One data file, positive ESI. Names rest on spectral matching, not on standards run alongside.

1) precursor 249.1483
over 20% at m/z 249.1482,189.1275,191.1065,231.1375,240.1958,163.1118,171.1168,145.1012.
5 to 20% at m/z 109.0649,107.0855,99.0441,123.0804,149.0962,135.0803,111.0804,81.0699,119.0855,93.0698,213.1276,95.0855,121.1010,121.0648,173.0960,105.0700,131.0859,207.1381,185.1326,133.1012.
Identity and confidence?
Ion formula C15H21O3+; adduct and structure open. Confidence 1.00. Retention 2.4 min.
Fragment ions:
  249.1482 = C15H21O3+ precursor
  231.1375 = C15H19O2+ (loss of H2O)
  213.1276 = C15H17O+ (loss of 2 H2O)
  207.1381 = C13H19O2+ (loss of C2H2O)
  191.1065 = C12H15O2+ (loss of C3H6O)
  189.1275 = C13H17O+ (loss of C2H4O2)
  185.1326 = C14H17+ (loss of CH2O2 + H2O)
  173.0960 = C12H13O+ (loss of C3H8O2)
  171.1168 = C13H15+ (loss of C2H6O3)
  163.1118 = C11H15O+ (loss of C4H6O2)
  149.0962 = C10H13O+
  145.1012 = C11H13+
  135.0803 = C9H11O+
  133.1012 = C10H13+
  131.0859 = C10H11+
  123.0804 = C8H11O+
  121.1010 = C9H13+
  121.0648 = C8H9O+
  119.0855 = C9H11+
  111.0804 = C7H11O+
  109.0649 = C7H9O+
  107.0855 = C8H11+
  105.0700 = C8H9+
  99.0441 = C5H7O2+
  95.0855 = C7H11+
  93.0698 = C7H9+
  81.0699 = C6H9+

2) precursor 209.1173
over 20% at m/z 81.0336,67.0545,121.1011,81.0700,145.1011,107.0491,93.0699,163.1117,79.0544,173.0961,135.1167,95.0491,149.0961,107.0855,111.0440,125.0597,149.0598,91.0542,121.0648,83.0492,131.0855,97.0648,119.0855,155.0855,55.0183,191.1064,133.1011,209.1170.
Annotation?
Ion formula C12H17O3+; adduct and structure open. Confidence 1.00. Retention 2.4 min.
Fragment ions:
  209.1170 = C12H17O3+ precursor
  191.1064 = C12H15O2+ (loss of H2O)
  173.0961 = C12H13O+ (loss of 2 H2O)
  163.1117 = C11H15O+ (loss of CH2O2)
  155.0855 = C12H11+ (loss of 3 H2O)
  149.0961 = C10H13O+ (loss of C2H4O2)
  149.0598 = C9H9O2+ (loss of C3H8O)
  145.1011 = C11H13+ (loss of CH2O2 + H2O)
  135.1167 = C10H15+ (loss of C2H2O3)
  133.1011 = C10H13+ (loss of C2H4O3)
  131.0855 = C10H11+ (loss of C2H6O3)
  125.0597 = C7H9O2+ (loss of C5H8O)
  121.1011 = C9H13+ (loss of C3H4O3)
  121.0648 = C8H9O+ (loss of C4H8O2)
  119.0855 = C9H11+ (loss of C3H6O3)
  111.0440 = C6H7O2+ (loss of C6H10O)
  107.0855 = C8H11+
  107.0491 = C7H7O+
  97.0648 = C6H9O+
  95.0491 = C6H7O+
  93.0699 = C7H9+
  91.0542 = C7H7+
  83.0492 = C5H7O+
  81.0700 = C6H9+
  81.0336 = C5H5O+
  79.0544 = C6H7+
  67.0545 = C5H7+
  55.0183 = C3H3O+

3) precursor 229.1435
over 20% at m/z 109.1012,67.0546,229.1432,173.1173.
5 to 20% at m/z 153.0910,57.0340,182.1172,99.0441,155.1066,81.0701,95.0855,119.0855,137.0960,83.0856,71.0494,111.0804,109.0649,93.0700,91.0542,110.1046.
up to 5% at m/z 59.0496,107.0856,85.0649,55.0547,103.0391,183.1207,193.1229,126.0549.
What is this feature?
Likely formula C12H20O4 ([M+H]+, ion C12H21O4+). Confidence 0.93. Retention 2.4 min.
Fragment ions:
  229.1432 = C12H21O4+ precursor
  173.1173 = C9H17O3+ (loss of C3H4O)
  155.1066 = C9H15O2+ (loss of C3H6O2)
  153.0910 = C9H13O2+ (loss of C3H8O2)
  137.0960 = C9H13O+ (loss of C3H8O3)
  119.0855 = C9H11+
  111.0804 = C7H11O+
  109.1012 = C8H13+
  109.0649 = C7H9O+
  107.0856 = C8H11+
  99.0441 = C5H7O2+
  95.0855 = C7H11+
  93.0700 = C7H9+
  91.0542 = C7H7+
  85.0649 = C5H9O+
  83.0856 = C6H11+
  81.0701 = C6H9+
  71.0494 = C4H7O+
  67.0546 = C5H7+
  59.0496 = C3H7O+
  57.0340 = C3H5O+

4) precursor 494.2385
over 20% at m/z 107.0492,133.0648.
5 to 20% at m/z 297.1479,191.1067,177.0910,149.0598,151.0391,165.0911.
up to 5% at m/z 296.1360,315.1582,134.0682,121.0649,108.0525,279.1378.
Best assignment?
Neutral formula C25H32O9 ([M+NH4]+); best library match 1,7-bis(4-hydroxyphenyl)-5-[(2R,3R,4S,5S,6R)-3,4,5-trihydroxy-6-(hydroxymethyl)oxan-2-yl]oxyheptan-3-one, SMILES O=C(CCc1ccc(O)cc1)CC(CCc1ccc(O)cc1)OC1OC(CO)C(O)C(O)C1O. Regioisomers cannot be ruled out by MS2. Retention 2.4 min.
Fragment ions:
  315.1582 = C19H23O4+
  297.1479 = C19H21O3+
  191.1067 = C12H15O2+
  177.0910 = C11H13O2+
  165.0911 = C10H13O2+
  149.0598 = C9H9O2+
  133.0648 = C9H9O+
  121.0649 = C8H9O+
  107.0492 = C7H7O+

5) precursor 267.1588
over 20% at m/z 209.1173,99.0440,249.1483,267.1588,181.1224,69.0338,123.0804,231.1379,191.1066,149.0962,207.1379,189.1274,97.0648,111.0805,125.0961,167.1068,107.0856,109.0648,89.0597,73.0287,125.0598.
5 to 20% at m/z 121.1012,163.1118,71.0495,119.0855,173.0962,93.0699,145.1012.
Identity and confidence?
Ion formula C15H23O4+; adduct and structure open. Confidence 1.00. Retention 2.4 min.
Fragment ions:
  267.1588 = C15H23O4+ precursor
  249.1483 = C15H21O3+ (loss of H2O)
  231.1379 = C15H19O2+ (loss of 2 H2O)
  209.1173 = C12H17O3+ (loss of C3H6O)
  207.1379 = C13H19O2+ (loss of C2H4O2)
  191.1066 = C12H15O2+ (loss of C3H8O2)
  189.1274 = C13H17O+ (loss of C2H6O3)
  181.1224 = C11H17O2+ (loss of C4H6O2)
  173.0962 = C12H13O+ (loss of C3H10O3)
  167.1068 = C10H15O2+
  163.1118 = C11H15O+
  149.0962 = C10H13O+
  145.1012 = C11H13+
  125.0961 = C8H13O+
  125.0598 = C7H9O2+
  123.0804 = C8H11O+
  121.1012 = C9H13+
  119.0855 = C9H11+
  111.0805 = C7H11O+
  109.0648 = C7H9O+
  107.0856 = C8H11+
  99.0440 = C5H7O2+
  97.0648 = C6H9O+
  93.0699 = C7H9+
  73.0287 = C3H5O2+
  71.0495 = C4H7O+
  69.0338 = C4H5O+

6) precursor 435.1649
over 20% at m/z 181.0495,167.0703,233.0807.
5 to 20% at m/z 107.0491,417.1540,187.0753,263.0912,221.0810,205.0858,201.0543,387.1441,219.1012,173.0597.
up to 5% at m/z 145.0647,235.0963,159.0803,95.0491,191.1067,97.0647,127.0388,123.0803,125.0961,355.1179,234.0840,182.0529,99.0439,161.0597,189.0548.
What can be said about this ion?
Likely formula C22H26O9 ([M+H]+, ion C22H27O9+). Class: Furanoid lignans. Confidence 0.98. Retention 2.4 min.
Structure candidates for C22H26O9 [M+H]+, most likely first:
  Ciwujiatone, COc1cc(C(=O)C2COC(c3cc(OC)c(O)c(OC)c3)C2CO)cc(OC)c1O, p=49%
  other, p=51%
Fragment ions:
  417.1540 = C22H25O8+ (loss of H2O)
  387.1441 = C21H23O7+ (loss of CH4O2)
  263.0912 = C14H15O5+
  235.0963 = C13H15O4+
  233.0807 = C13H13O4+
  221.0810 = C12H13O4+
  219.1012 = C13H15O3+
  205.0858 = C12H13O3+
  201.0543 = C12H9O3+
  191.1067 = C12H15O2+
  187.0753 = C12H11O2+
  181.0495 = C9H9O4+
  173.0597 = C11H9O2+
  167.0703 = C9H11O3+
  159.0803 = C11H11O+
  145.0647 = C10H9O+
  107.0491 = C7H7O+
  95.0491 = C6H7O+

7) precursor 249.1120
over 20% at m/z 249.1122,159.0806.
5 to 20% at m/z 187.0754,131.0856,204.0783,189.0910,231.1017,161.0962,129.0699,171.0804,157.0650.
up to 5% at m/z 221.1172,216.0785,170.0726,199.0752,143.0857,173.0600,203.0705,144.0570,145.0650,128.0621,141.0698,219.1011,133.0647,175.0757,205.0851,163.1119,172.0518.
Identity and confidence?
Ion formula C14H17O4+; adduct and structure open. Confidence 1.00. Retention 2.4 min.
Fragment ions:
  249.1122 = C14H17O4+ precursor
  231.1017 = C14H15O3+ (loss of H2O)
  221.1172 = C13H17O3+ (loss of CO)
  219.1011 = C13H15O3+ (loss of CH2O)
  216.0785 = C13H12O3+•
  205.0851 = C12H13O3+ (loss of C2H4O)
  204.0783 = C12H12O3+•
  203.0705 = C12H11O3+ (loss of C2H6O)
  199.0752 = C13H11O2+ (loss of CH6O2)
  189.0910 = C12H13O2+ (loss of C2H4O2)
  187.0754 = C12H11O2+ (loss of C2H6O2)
  175.0757 = C11H11O2+ (loss of C3H6O2)
  173.0600 = C11H9O2+ (loss of C3H8O2)
  171.0804 = C12H11O+ (loss of C2H6O3)
  170.0726 = C12H10O+•
  163.1119 = C11H15O+ (loss of C3H2O3)
  161.0962 = C11H13O+ (loss of C3H4O3)
  159.0806 = C11H11O+ (loss of C3H6O3)
  157.0650 = C11H9O+ (loss of C3H8O3)
  145.0650 = C10H9O+
  144.0570 = C10H8O+•
  143.0857 = C11H11+
  141.0698 = C11H9+
  133.0647 = C9H9O+
  131.0856 = C10H11+
  129.0699 = C10H9+
  128.0621 = C10H8+•

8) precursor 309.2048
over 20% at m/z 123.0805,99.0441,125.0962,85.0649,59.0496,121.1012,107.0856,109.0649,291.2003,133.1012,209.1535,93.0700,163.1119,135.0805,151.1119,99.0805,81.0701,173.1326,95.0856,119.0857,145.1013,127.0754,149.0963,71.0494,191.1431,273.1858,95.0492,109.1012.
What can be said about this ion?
Ion formula C18H29O4+; adduct and structure open. Confidence 0.99. Retention 2.4 min.
Fragment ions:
  273.1858 = C18H25O2+ (loss of 2 H2O)
  209.1535 = C13H21O2+
  191.1431 = C13H19O+
  173.1326 = C13H17+
  163.1119 = C11H15O+
  151.1119 = C10H15O+
  149.0963 = C10H13O+
  145.1013 = C11H13+
  135.0805 = C9H11O+
  133.1012 = C10H13+
  127.0754 = C7H11O2+
  125.0962 = C8H13O+
  123.0805 = C8H11O+
  121.1012 = C9H13+
  119.0857 = C9H11+
  109.1012 = C8H13+
  109.0649 = C7H9O+
  107.0856 = C8H11+
  99.0805 = C6H11O+
  99.0441 = C5H7O2+
  95.0856 = C7H11+
  95.0492 = C6H7O+
  93.0700 = C7H9+
  85.0649 = C5H9O+
  81.0701 = C6H9+
  71.0494 = C4H7O+
  59.0496 = C3H7O+

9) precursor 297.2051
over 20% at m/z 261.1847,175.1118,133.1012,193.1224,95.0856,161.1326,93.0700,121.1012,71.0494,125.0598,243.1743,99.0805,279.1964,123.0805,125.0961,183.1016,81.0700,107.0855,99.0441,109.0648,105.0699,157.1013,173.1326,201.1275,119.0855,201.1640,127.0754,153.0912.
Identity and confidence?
Ion formula C17H29O4+; adduct and structure open. Confidence 0.94. Retention 2.5 min.
Fragment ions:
  279.1964 = C17H27O3+ (loss of H2O)
  261.1847 = C17H25O2+ (loss of 2 H2O)
  243.1743 = C17H23O+ (loss of 3 H2O)
  201.1640 = C15H21+ (loss of C2H8O4)
  201.1275 = C14H17O+ (loss of C3H12O3)
  193.1224 = C12H17O2+
  183.1016 = C10H15O3+
  161.1326 = C12H17+
  157.1013 = C12H13+
  153.0912 = C9H13O2+
  133.1012 = C10H13+
  127.0754 = C7H11O2+
  125.0961 = C8H13O+
  125.0598 = C7H9O2+
  123.0805 = C8H11O+
  121.1012 = C9H13+
  119.0855 = C9H11+
  109.0648 = C7H9O+
  107.0855 = C8H11+
  105.0699 = C8H9+
  99.0805 = C6H11O+
  99.0441 = C5H7O2+
  95.0856 = C7H11+
  93.0700 = C7H9+
  81.0700 = C6H9+
  71.0494 = C4H7O+

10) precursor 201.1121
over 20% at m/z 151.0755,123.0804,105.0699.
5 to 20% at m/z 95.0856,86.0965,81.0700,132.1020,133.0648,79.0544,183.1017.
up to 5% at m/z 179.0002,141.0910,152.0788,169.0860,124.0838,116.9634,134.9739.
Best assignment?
Formula only (level 4): ion C10H17O4+; adduct uncertain. Retention 2.5 min.
Fragment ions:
  183.1017 = C10H15O3+ (loss of H2O)
  151.0755 = C9H11O2+ (loss of CH6O2)
  141.0910 = C8H13O2+ (loss of C2H4O2)
  133.0648 = C9H9O+ (loss of CH8O3)
  123.0804 = C8H11O+ (loss of C2H6O3)
  105.0699 = C8H9+ (loss of C2H8O4)
  95.0856 = C7H11+
  81.0700 = C6H9+
  79.0544 = C6H7+

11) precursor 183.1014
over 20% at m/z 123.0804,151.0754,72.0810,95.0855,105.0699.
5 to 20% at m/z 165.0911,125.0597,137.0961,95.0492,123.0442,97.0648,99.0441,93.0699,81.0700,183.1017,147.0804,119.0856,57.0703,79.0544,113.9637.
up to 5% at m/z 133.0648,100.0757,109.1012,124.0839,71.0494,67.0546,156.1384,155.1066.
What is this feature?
Ion formula C10H15O3+; adduct and structure open. Confidence 1.00. Co-elutes with scan 9, which gives this ion as a fragment: possibly formed in the source. Retention 2.5 min.
Fragment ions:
  183.1017 = C10H15O3+ precursor
  165.0911 = C10H13O2+ (loss of H2O)
  151.0754 = C9H11O2+ (loss of CH4O)
  147.0804 = C10H11O+ (loss of 2 H2O)
  137.0961 = C9H13O+ (loss of CH2O2)
  133.0648 = C9H9O+ (loss of CH6O2)
  125.0597 = C7H9O2+ (loss of C3H6O)
  123.0804 = C8H11O+ (loss of C2H4O2)
  123.0442 = C7H7O2+ (loss of C3H8O)
  119.0856 = C9H11+ (loss of CH2O2 + H2O)
  109.1012 = C8H13+ (loss of C2H2O3)
  105.0699 = C8H9+ (loss of C2H6O3)
  99.0441 = C5H7O2+ (loss of C5H8O)
  97.0648 = C6H9O+ (loss of C4H6O2)
  95.0855 = C7H11+ (loss of C3H4O3)
  95.0492 = C6H7O+ (loss of C4H8O2)
  93.0699 = C7H9+ (loss of C3H6O3)
  81.0700 = C6H9+
  79.0544 = C6H7+
  57.0703 = C4H9+

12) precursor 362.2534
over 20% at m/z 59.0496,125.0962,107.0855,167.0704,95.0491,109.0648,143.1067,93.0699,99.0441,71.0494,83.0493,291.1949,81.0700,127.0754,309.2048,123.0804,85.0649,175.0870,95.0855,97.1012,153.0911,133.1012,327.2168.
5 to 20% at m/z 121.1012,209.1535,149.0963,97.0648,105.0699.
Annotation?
Likely formula C18H32O6 ([M+NH4]+, ion C18H36NO6+). Confidence 0.99. Retention 2.5 min.
Structure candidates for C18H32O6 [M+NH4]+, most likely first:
  delta14-10-PhytoF, CCC(O)C=CC1OC(C(O)CCCCCCCC(=O)O)CC1O, p=6%
  delta14-9-PhytoF, CCC(O)C=CC(O)C1CC(O)C(CCCCCCCC(=O)O)O1, p=5%
  FA 18:2+4O, CCC(O)C1CC(O)C(C=CC(O)CCCCCCCC(=O)O)O1, p=4%
  other, p=85%
Fragment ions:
  327.2168 = C18H31O5+ (loss of H2O + NH3)
  309.2048 = C18H29O4+ (loss of 2 H2O + NH3)
  291.1949 = C18H27O3+ (loss of H9NO3)
  167.0704 = C9H11O3+
  153.0911 = C9H13O2+
  149.0963 = C10H13O+
  143.1067 = C8H15O2+
  133.1012 = C10H13+
  127.0754 = C7H11O2+
  125.0962 = C8H13O+
  123.0804 = C8H11O+
  121.1012 = C9H13+
  109.0648 = C7H9O+
  107.0855 = C8H11+
  105.0699 = C8H9+
  99.0441 = C5H7O2+
  97.1012 = C7H13+
  97.0648 = C6H9O+
  95.0855 = C7H11+
  95.0491 = C6H7O+
  93.0699 = C7H9+
  85.0649 = C5H9O+
  83.0493 = C5H7O+
  81.0700 = C6H9+
  71.0494 = C4H7O+
  59.0496 = C3H7O+

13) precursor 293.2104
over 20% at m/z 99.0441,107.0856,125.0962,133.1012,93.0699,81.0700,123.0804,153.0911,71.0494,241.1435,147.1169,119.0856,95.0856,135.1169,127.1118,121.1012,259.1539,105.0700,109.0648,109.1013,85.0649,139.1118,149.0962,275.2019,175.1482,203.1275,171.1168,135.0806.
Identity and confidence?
Ion formula C18H29O3+; adduct and structure open. Confidence 1.00. Retention 2.5 min.
Fragment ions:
  275.2019 = C18H27O2+ (loss of H2O)
  175.1482 = C13H19+
  153.0911 = C9H13O2+
  149.0962 = C10H13O+
  147.1169 = C11H15+
  139.1118 = C9H15O+
  135.1169 = C10H15+
  135.0806 = C9H11O+
  133.1012 = C10H13+
  127.1118 = C8H15O+
  125.0962 = C8H13O+
  123.0804 = C8H11O+
  121.1012 = C9H13+
  119.0856 = C9H11+
  109.1013 = C8H13+
  109.0648 = C7H9O+
  107.0856 = C8H11+
  105.0700 = C8H9+
  99.0441 = C5H7O2+
  95.0856 = C7H11+
  93.0699 = C7H9+
  85.0649 = C5H9O+
  81.0700 = C6H9+
  71.0494 = C4H7O+

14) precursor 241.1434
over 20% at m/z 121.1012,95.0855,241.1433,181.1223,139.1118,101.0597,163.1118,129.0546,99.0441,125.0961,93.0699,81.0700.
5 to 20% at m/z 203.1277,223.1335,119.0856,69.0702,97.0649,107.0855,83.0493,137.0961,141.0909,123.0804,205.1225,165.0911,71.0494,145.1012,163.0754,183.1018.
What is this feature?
Ion formula C13H21O4+; adduct and structure open. Confidence 0.99. Retention 2.5 min.
Fragment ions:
  241.1433 = C13H21O4+ precursor
  223.1335 = C13H19O3+ (loss of H2O)
  205.1225 = C13H17O2+ (loss of 2 H2O)
  203.1277 = C10H19O4+ (loss of C3H2)
  183.1018 = C10H15O3+ (loss of C3H6O)
  181.1223 = C11H17O2+ (loss of C2H4O2)
  165.0911 = C10H13O2+ (loss of C3H8O2)
  163.1118 = C11H15O+ (loss of C2H6O3)
  163.0754 = C10H11O2+ (loss of C3H10O2)
  145.1012 = C11H13+ (loss of C2H8O4)
  141.0909 = C8H13O2+
  139.1118 = C9H15O+
  137.0961 = C9H13O+
  129.0546 = C6H9O3+
  125.0961 = C8H13O+
  123.0804 = C8H11O+
  121.1012 = C9H13+
  119.0856 = C9H11+
  107.0855 = C8H11+
  101.0597 = C5H9O2+
  99.0441 = C5H7O2+
  97.0649 = C6H9O+
  95.0855 = C7H11+
  93.0699 = C7H9+
  83.0493 = C5H7O+
  81.0700 = C6H9+
  71.0494 = C4H7O+
  69.0702 = C5H9+

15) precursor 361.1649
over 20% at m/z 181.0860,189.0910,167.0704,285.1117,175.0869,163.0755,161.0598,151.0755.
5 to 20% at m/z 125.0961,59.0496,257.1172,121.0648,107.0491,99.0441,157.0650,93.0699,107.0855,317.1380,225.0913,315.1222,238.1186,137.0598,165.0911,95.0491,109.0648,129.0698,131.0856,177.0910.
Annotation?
Ion formula C20H25O6+; adduct and structure open. Confidence 1.00. Retention 2.5 min.
Fragment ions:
  317.1380 = C18H21O5+ (loss of C2H4O)
  315.1222 = C18H19O5+ (loss of C2H6O)
  285.1117 = C17H17O4+ (loss of C3H8O2)
  257.1172 = C16H17O3+
  225.0913 = C15H13O2+
  189.0910 = C12H13O2+
  181.0860 = C10H13O3+
  177.0910 = C11H13O2+
  167.0704 = C9H11O3+
  165.0911 = C10H13O2+
  163.0755 = C10H11O2+
  161.0598 = C10H9O2+
  157.0650 = C11H9O+
  151.0755 = C9H11O2+
  137.0598 = C8H9O2+
  131.0856 = C10H11+
  129.0698 = C10H9+
  125.0961 = C8H13O+
  121.0648 = C8H9O+
  109.0648 = C7H9O+
  107.0855 = C8H11+
  107.0491 = C7H7O+
  99.0441 = C5H7O2+
  95.0491 = C6H7O+
  93.0699 = C7H9+
  59.0496 = C3H7O+

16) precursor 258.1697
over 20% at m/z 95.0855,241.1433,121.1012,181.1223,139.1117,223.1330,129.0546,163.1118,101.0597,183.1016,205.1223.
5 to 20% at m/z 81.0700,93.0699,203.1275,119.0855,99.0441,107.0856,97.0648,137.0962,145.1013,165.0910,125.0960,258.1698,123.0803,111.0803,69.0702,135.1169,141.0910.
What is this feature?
Ion formula C13H24NO4+; adduct and structure open. Confidence 1.00. Retention 2.5 min.
Fragment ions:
  258.1698 = C13H24NO4+ precursor
  241.1433 = C13H21O4+ (loss of NH3)
  223.1330 = C13H19O3+ (loss of H2O + NH3)
  205.1223 = C13H17O2+ (loss of 2 H2O + NH3)
  203.1275 = C10H19O4+ (loss of C3H5N)
  183.1016 = C10H15O3+ (loss of C3H9NO)
  181.1223 = C11H17O2+ (loss of C2H7NO2)
  165.0910 = C10H13O2+ (loss of C3H11NO2)
  163.1118 = C11H15O+ (loss of C2H9NO3)
  145.1013 = C11H13+
  141.0910 = C8H13O2+
  139.1117 = C9H15O+
  137.0962 = C9H13O+
  135.1169 = C10H15+
  129.0546 = C6H9O3+
  125.0960 = C8H13O+
  123.0803 = C8H11O+
  121.1012 = C9H13+
  119.0855 = C9H11+
  111.0803 = C7H11O+
  107.0856 = C8H11+
  101.0597 = C5H9O2+
  99.0441 = C5H7O2+
  97.0648 = C6H9O+
  95.0855 = C7H11+
  93.0699 = C7H9+
  81.0700 = C6H9+
  69.0702 = C5H9+

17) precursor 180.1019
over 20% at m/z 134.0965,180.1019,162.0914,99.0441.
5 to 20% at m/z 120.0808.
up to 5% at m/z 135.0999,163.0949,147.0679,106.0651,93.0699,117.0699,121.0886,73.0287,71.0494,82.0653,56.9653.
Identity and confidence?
Likely formula C10H13NO2 ([M+H]+, ion C10H14NO2+). Confidence 0.86. Retention 2.5 min.
Fragment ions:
  180.1019 = C10H14NO2+ precursor
  162.0914 = C10H12NO+ (loss of H2O)
  134.0965 = C9H12N+ (loss of CH2O2)
  120.0808 = C8H10N+ (loss of C2H4O2)
  99.0441 = C5H7O2+ (loss of C5H7N)

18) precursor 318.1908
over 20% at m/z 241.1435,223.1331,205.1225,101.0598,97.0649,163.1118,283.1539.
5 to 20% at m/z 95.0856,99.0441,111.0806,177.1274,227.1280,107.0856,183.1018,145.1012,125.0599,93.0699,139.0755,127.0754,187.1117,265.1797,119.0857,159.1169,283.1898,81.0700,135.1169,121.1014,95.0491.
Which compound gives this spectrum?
Likely formula C15H24O6 ([M+NH4]+, ion C15H28NO6+). Confidence 0.96. Retention 2.5 min.
Fragment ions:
  283.1539 = C15H23O5+ (loss of H2O + NH3)
  241.1435 = C13H21O4+ (loss of C2H7NO2)
  227.1280 = C12H19O4+ (loss of C3H9NO2)
  223.1331 = C13H19O3+ (loss of C2H9NO3)
  205.1225 = C13H17O2+
  187.1117 = C13H15O+
  183.1018 = C10H15O3+
  177.1274 = C12H17O+
  163.1118 = C11H15O+
  159.1169 = C12H15+
  145.1012 = C11H13+
  139.0755 = C8H11O2+
  135.1169 = C10H15+
  127.0754 = C7H11O2+
  125.0599 = C7H9O2+
  121.1014 = C9H13+
  119.0857 = C9H11+
  111.0806 = C7H11O+
  107.0856 = C8H11+
  101.0598 = C5H9O2+
  99.0441 = C5H7O2+
  97.0649 = C6H9O+
  95.0856 = C7H11+
  95.0491 = C6H7O+
  93.0699 = C7H9+
  81.0700 = C6H9+

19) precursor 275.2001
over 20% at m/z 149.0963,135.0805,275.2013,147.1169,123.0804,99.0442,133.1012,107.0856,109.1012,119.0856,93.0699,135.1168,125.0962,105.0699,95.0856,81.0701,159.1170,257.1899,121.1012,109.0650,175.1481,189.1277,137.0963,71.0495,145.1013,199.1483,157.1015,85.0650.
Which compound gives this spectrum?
Ion formula C18H27O2+; adduct and structure open. Confidence 1.00. Retention 2.5 min.
Fragment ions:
  275.2013 = C18H27O2+ precursor
  257.1899 = C18H25O+ (loss of H2O)
  199.1483 = C15H19+ (loss of C3H8O2)
  189.1277 = C13H17O+ (loss of C5H10O)
  175.1481 = C13H19+
  159.1170 = C12H15+
  157.1015 = C12H13+
  149.0963 = C10H13O+
  147.1169 = C11H15+
  145.1013 = C11H13+
  137.0963 = C9H13O+
  135.1168 = C10H15+
  135.0805 = C9H11O+
  133.1012 = C10H13+
  125.0962 = C8H13O+
  123.0804 = C8H11O+
  121.1012 = C9H13+
  119.0856 = C9H11+
  109.1012 = C8H13+
  109.0650 = C7H9O+
  107.0856 = C8H11+
  105.0699 = C8H9+
  99.0442 = C5H7O2+
  95.0856 = C7H11+
  93.0699 = C7H9+
  85.0650 = C5H9O+
  81.0701 = C6H9+
  71.0495 = C4H7O+

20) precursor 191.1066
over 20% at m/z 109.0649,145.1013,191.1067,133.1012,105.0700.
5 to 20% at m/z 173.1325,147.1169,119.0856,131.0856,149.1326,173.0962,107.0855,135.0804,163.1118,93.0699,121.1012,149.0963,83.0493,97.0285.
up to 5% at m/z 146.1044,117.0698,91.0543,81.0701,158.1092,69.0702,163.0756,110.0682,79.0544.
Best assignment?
Ion formula C12H15O2+; adduct and structure open. Confidence 1.00. Retention 2.6 min.
Fragment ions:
  191.1067 = C12H15O2+ precursor
  173.0962 = C12H13O+ (loss of H2O)
  163.1118 = C11H15O+ (loss of CO)
  149.0963 = C10H13O+ (loss of C2H2O)
  147.1169 = C11H15+ (loss of CO2)
  145.1013 = C11H13+ (loss of CH2O2)
  135.0804 = C9H11O+ (loss of C3H4O)
  133.1012 = C10H13+ (loss of C2H2O2)
  131.0856 = C10H11+ (loss of C2H4O2)
  121.1012 = C9H13+ (loss of C3H2O2)
  119.0856 = C9H11+ (loss of C3H4O2)
  117.0698 = C9H9+ (loss of C3H6O2)
  109.0649 = C7H9O+ (loss of C5H6O)
  107.0855 = C8H11+ (loss of C4H4O2)
  105.0700 = C8H9+ (loss of C4H6O2)
  97.0285 = C5H5O2+ (loss of C7H10)
  93.0699 = C7H9+ (loss of C5H6O2)
  91.0543 = C7H7+
  83.0493 = C5H7O+
  81.0701 = C6H9+

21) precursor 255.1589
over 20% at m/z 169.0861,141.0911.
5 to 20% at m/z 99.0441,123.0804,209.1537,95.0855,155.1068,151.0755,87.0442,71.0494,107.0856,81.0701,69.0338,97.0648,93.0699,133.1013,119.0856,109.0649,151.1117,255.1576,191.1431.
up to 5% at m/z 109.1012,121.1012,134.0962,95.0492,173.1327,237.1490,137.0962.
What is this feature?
Ion formula C14H23O4+; adduct and structure open. Confidence 1.00. Retention 2.6 min.
Fragment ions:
  255.1576 = C14H23O4+ precursor
  237.1490 = C14H21O3+ (loss of H2O)
  209.1537 = C13H21O2+ (loss of CH2O2)
  191.1431 = C13H19O+ (loss of CH2O2 + H2O)
  173.1327 = C13H17+ (loss of CH6O4)
  169.0861 = C9H13O3+ (loss of C5H10O)
  155.1068 = C9H15O2+
  151.1117 = C10H15O+
  151.0755 = C9H11O2+
  141.0911 = C8H13O2+
  137.0962 = C9H13O+
  133.1013 = C10H13+
  123.0804 = C8H11O+
  121.1012 = C9H13+
  119.0856 = C9H11+
  109.1012 = C8H13+
  109.0649 = C7H9O+
  107.0856 = C8H11+
  99.0441 = C5H7O2+
  97.0648 = C6H9O+
  95.0855 = C7H11+
  95.0492 = C6H7O+
  93.0699 = C7H9+
  87.0442 = C4H7O2+
  81.0701 = C6H9+
  71.0494 = C4H7O+
  69.0338 = C4H5O+

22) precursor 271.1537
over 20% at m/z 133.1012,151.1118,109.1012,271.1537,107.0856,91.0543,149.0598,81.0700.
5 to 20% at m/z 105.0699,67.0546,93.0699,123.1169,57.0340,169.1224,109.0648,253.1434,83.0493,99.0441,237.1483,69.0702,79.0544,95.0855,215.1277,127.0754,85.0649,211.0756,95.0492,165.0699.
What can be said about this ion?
Ion formula C14H23O5+; adduct and structure open. Confidence 0.99. Retention 2.6 min.
Fragment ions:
  271.1537 = C14H23O5+ precursor
  253.1434 = C14H21O4+ (loss of H2O)
  215.1277 = C11H19O4+ (loss of C3H4O)
  169.1224 = C10H17O2+
  151.1118 = C10H15O+
  149.0598 = C9H9O2+
  133.1012 = C10H13+
  127.0754 = C7H11O2+
  123.1169 = C9H15+
  109.1012 = C8H13+
  109.0648 = C7H9O+
  107.0856 = C8H11+
  105.0699 = C8H9+
  99.0441 = C5H7O2+
  95.0855 = C7H11+
  95.0492 = C6H7O+
  93.0699 = C7H9+
  91.0543 = C7H7+
  85.0649 = C5H9O+
  83.0493 = C5H7O+
  81.0700 = C6H9+
  79.0544 = C6H7+
  69.0702 = C5H9+
  67.0546 = C5H7+
  57.0340 = C3H5O+

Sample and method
Source given for the study: environmental samples
Instrument: Q Exactive
Preparation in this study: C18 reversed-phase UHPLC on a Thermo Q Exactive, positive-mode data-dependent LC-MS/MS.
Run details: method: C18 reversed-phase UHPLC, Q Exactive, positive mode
Project: EMP 500 Metabolomics
Repository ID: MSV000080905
